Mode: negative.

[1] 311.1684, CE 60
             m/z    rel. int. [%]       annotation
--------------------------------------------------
         79.9574             10.3
        118.9663              7.4
        133.0660             17.1         C9H9O-
        146.9614              8.1
        174.9562              7.8
        183.0123              9.7       C8H7O3S-
        197.0280            100.0       C9H9O3S-
        198.0358              8.3
        211.0439              3.9
        311.1690             63.6 C17H27O3S- precursor
Interpretation: Composition C17H27O3S-; not identified further. Likely class: Benzene and substituted derivatives. Retention 10.1 min.

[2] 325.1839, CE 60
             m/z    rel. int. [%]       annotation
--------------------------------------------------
         79.9574             11.8
        119.0503              5.8         C8H7O-
        133.0659             14.3         C9H9O-
        183.0123             26.0       C8H7O3S-
        184.0199              2.9
        197.0280            100.0       C9H9O3S-
        198.0359             11.9     C9H10O3S-•
        211.0437              3.5
        325.1845             77.6 C18H29O3S- precursor
Interpretation: C18H29O3S-; most likely C18H30O3S as [M-H]-. No structure assigned. Retention 10.1 min.
Structure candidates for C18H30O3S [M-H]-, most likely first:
- 4-dodecan-3-ylbenzenesulfonic acid, CCCCCCCCCC(CC)c1ccc(S(=O)(=O)O)cc1, p=13%
- other, p=87%

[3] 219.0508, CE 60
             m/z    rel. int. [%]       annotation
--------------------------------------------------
         67.0188             18.1         C4H3O-
         93.0347            100.0         C6H5O-
        155.0698             22.0
        173.0458             48.8 C7H9O5- (CH2O2 lost)
Interpretation: Composition C8H11O7-; not identified further. Retention 10.1 min.

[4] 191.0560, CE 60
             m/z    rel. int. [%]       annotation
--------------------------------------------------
         57.0345              2.0         C3H5O-
         58.9590              3.9
         59.0139             10.0 C2H3O2- acetate or sugar cross-ring ion
         67.0188              2.5         C4H3O-
         69.0345              3.0         C4H5O-
         71.0140              4.2        C3H3O2-
         73.0294              2.7        C3H5O2-
         81.0347              4.3         C5H5O-
         83.0502              2.8         C5H7O-
         85.0296             59.0        C4H5O2-
         87.0089             11.6        C3H3O3-
         93.0346             19.8 C6H5O- (CH6O5 lost)
         99.0451              2.6 C5H7O2- (C2H4O4 lost)
        102.9489              5.7
        108.0217              1.8
        109.0294              4.6 C6H5O2- (CH6O4 lost)
        111.0450              3.2 C6H7O2- (CH4O4 lost)
        127.0403              6.1 C6H7O3- (CH2O2 + H2O lost)
        171.0301              1.7
        173.0452              2.3 C7H9O5- (H2O lost)
        191.0563            100.0 C7H11O6- precursor
Interpretation: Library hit: Quinic acid; C7H12O6; [M-H]-; O=C(O)C1(O)CC(O)C(O)C(O)C1. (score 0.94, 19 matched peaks). Retention 10.2 min.

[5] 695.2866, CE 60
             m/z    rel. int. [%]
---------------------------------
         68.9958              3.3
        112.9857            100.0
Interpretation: No annotation. Retention 10.2 min.

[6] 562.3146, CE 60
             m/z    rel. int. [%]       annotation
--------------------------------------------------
         78.9591             52.2           O3P-
        141.1696              7.0
        172.0165              7.3      C6H7NO3P-
        176.9730              6.7
        178.0114              6.5       CH9NO7P-
        219.8966              7.7
        224.0701             10.6     C7H15NO5P-
        277.2171            100.0      C18H29O2-
        369.2350              7.6
        510.6078              9.2
Interpretation: Composition C27H49NO9P-; not identified further. Likely class: Glycerophospholipids. Retention 10.2 min.

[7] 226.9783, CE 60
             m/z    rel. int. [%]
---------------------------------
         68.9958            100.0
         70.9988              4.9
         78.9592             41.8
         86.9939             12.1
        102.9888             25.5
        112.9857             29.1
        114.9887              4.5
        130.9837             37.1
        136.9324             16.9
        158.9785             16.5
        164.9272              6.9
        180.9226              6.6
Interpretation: Not annotated. Retention 10.3 min.

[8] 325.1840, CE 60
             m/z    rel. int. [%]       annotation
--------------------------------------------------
         79.9574             12.5
        119.0502              5.5         C8H7O-
        133.0659             14.2         C9H9O-
        183.0123             26.5       C8H7O3S-
        184.0196              3.3
        197.0280            100.0       C9H9O3S-
        198.0357             10.8     C9H10O3S-•
        211.0437              4.3     C10H11O3S-
        325.1845             80.4 C18H29O3S- precursor
Interpretation: C18H29O3S-; most likely C18H30O3S as [M-H]-. No structure assigned. Retention 10.3 min.
Structure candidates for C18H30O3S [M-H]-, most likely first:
- 4-dodecan-3-ylbenzenesulfonic acid, CCCCCCCCCC(CC)c1ccc(S(=O)(=O)O)cc1, p=13%
- other, p=87%

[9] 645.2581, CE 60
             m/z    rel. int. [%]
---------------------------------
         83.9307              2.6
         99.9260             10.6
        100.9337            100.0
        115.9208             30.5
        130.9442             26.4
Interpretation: No confident match or formula. Retention 10.3 min.

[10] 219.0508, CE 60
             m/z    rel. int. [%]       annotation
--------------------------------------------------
         67.0189             23.1         C4H3O-
         93.0347            100.0         C6H5O-
         96.1266             20.2
        127.8839             22.2
        146.9479             17.9
        173.0463             43.5 C7H9O5- (CH2O2 lost)
Interpretation: Composition C8H11O7-; not identified further. Retention 10.3 min.

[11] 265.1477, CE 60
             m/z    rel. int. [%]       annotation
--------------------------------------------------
         68.9957              3.0
         79.9575             11.6
         95.9524              3.0
         96.9601            100.0          HO4S-
         98.9392              3.2
        112.9857              2.4
        265.1480             33.2 C12H25O4S- precursor
Interpretation: [M-H]- of C12H26O4S: Dodecyl sulfate, CCCCCCCCCCCCOS(=O)(=O)O, or an isomer much like it. Retention 10.3 min.
Structure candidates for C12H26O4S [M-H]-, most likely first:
- Dodecyl sulfate, CCCCCCCCCCCCOS(=O)(=O)O, p=91%
- other, p=9%

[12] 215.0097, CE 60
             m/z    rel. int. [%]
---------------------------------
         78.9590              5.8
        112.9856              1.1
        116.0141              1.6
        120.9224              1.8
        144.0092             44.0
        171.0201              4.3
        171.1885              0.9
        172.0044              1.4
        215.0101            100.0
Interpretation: C10H3N2O4-; most likely C10H4N2O4 as [M-H]-. No structure assigned. Retention 10.3 min.
Structure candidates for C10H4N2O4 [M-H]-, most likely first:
- pyrrolo[3,4-f]isoindole-1,3,5,7-tetrone, O=c1[nH]c(=O)c2cc3c(=O)[nH]c(=O)c3cc12, p=49%
- pyrrolo[3,4-e]isoindole-1,3,6,8-tetrone, O=c1[nH]c(=O)c2c1ccc1c(=O)[nH]c(=O)c12, p=11%
- 3,5-diiminofuro[3,4-f][2]benzofuran-1,7-dione, N=c1oc(=O)c2cc3c(=O)oc(=N)c3cc12, p=4%
- other, p=36%

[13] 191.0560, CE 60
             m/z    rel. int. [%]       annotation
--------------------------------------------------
         57.0344              2.0         C3H5O-
         58.9588              1.9
         59.0139              8.2 C2H3O2- acetate or sugar cross-ring ion
         67.0189              2.5         C4H3O-
         69.0345              2.0         C4H5O-
         71.0140              3.7        C3H3O2-
         73.0293              2.7        C3H5O2-
         81.0347              3.9         C5H5O-
         83.0501              2.2         C5H7O-
         85.0296             49.4        C4H5O2-
         87.0088              9.1        C3H3O3-
         87.9254              1.3
         93.0346             16.4 C6H5O- (CH6O5 lost)
         99.0452              2.1 C5H7O2- (C2H4O4 lost)
        102.9489              5.1
        108.0215              1.2
        109.0296              5.6 C6H5O2- (CH6O4 lost)
        111.0451              2.6 C6H7O2- (CH4O4 lost)
        127.0400              5.2 C6H7O3- (CH2O2 + H2O lost)
        146.9381              1.3
        171.0300              1.6
        173.0449              1.2 C7H9O5- (H2O lost)
        191.0564            100.0 C7H11O6- precursor
Interpretation: [M-H]- of Quinic acid (C7H12O6); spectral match. O=C(O)C1(O)CC(O)C(O)C(O)C1. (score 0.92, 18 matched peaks). Retention 10.3 min.

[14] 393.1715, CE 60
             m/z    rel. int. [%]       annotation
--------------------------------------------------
         79.9574              6.4
        119.0503              3.5
        133.0658             12.2         C9H9O-
        183.0122             12.4       C8H7O3S-
        184.0195              2.8
        197.0279            100.0       C9H9O3S-
        198.0356             13.9     C9H10O3S-•
        211.0436              5.6     C10H11O3S-
        325.1845             94.3 C18H29O3S- (CHNaO2 lost)
Interpretation: C19H30NaO5S-; most likely C18H30O3S as [M-H+HCOONa]-. No structure assigned. Another ion of the same compound would help confirm this. Retention 10.4 min.

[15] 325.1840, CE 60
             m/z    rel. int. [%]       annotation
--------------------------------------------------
         79.9574             10.1
        133.0659             14.9         C9H9O-
        183.0122             10.9       C8H7O3S-
        197.0280            100.0       C9H9O3S-
        198.0358             10.9     C9H10O3S-•
        211.0436              6.4     C10H11O3S-
        325.1845             68.2 C18H29O3S- precursor
Interpretation: Composition C18H29O3S-; not identified further. Likely class: Benzene and substituted derivatives. Retention 10.4 min.

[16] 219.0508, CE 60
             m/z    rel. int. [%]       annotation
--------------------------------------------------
         67.0189             26.3         C4H3O-
         78.9589             21.2
         93.0344            100.0         C6H5O-
        121.9604             19.3
        173.0462             45.9 C7H9O5- (CH2O2 lost)
        191.0572             24.8
Interpretation: Composition C8H11O7-; not identified further. Retention 10.4 min.

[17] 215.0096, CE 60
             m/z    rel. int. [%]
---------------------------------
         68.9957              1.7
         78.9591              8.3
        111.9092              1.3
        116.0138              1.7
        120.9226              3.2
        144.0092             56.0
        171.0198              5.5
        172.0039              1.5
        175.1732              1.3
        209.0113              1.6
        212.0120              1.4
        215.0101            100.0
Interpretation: C10H3N2O4-; most likely C10H4N2O4 as [M-H]-. No structure assigned. Retention 10.5 min.
Structure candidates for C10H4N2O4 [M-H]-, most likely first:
- pyrrolo[3,4-f]isoindole-1,3,5,7-tetrone, O=c1[nH]c(=O)c2cc3c(=O)[nH]c(=O)c3cc12, p=49%
- pyrrolo[3,4-e]isoindole-1,3,6,8-tetrone, O=c1[nH]c(=O)c2c1ccc1c(=O)[nH]c(=O)c12, p=11%
- 3,5-diiminofuro[3,4-f][2]benzofuran-1,7-dione, N=c1oc(=O)c2cc3c(=O)oc(=N)c3cc12, p=4%
- other, p=36%

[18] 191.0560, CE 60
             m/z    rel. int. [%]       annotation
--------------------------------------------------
         57.0345              1.6         C3H5O-
         58.9589              2.7
         59.0139              9.0 C2H3O2- acetate or sugar cross-ring ion
         67.0188              2.7         C4H3O-
         69.0345              2.7         C4H5O-
         71.0139              3.8        C3H3O2-
         73.0293              2.2        C3H5O2-
         79.9572              1.0
         81.0347              3.4         C5H5O-
         83.0501              3.0         C5H7O-
         85.0296             51.4        C4H5O2-
         87.0088             10.6        C3H3O3-
         87.9253              1.3
         93.0347             17.6 C6H5O- (CH6O5 lost)
         97.0294              1.3 C5H5O2- (C2H6O4 lost)
         99.0451              2.0 C5H7O2- (C2H4O4 lost)
        102.9112              1.2
        102.9488              4.9
        108.0217              1.6
        109.0297              4.2 C6H5O2- (CH6O4 lost)
        111.0452              3.6 C6H7O2- (CH4O4 lost)
        127.0401              6.2 C6H7O3- (CH2O2 + H2O lost)
        146.9383              1.1
        171.0302              2.0
        173.0461              2.0 C7H9O5- (H2O lost)
        191.0563            100.0 C7H11O6- precursor
Interpretation: C7H12O6, seen as [M-H]-. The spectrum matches Quinic acid, O=C(O)C1(O)CC(O)C(O)C(O)C1 (MSI level 2). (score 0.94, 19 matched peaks) May be an in-source fragment of scan 16. Retention 10.5 min.

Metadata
Species: Quercus ilex
Instrument: Thermo Q Exactive Orbitrap
Sample: material: leaf; treatment: control (watered, not inoculated); method: negative mode; time: day 12; chromatography: Reversed phase; ACQUITY UPLC BEH C18 (100 x 2.1mm,1.7um)
Dataset: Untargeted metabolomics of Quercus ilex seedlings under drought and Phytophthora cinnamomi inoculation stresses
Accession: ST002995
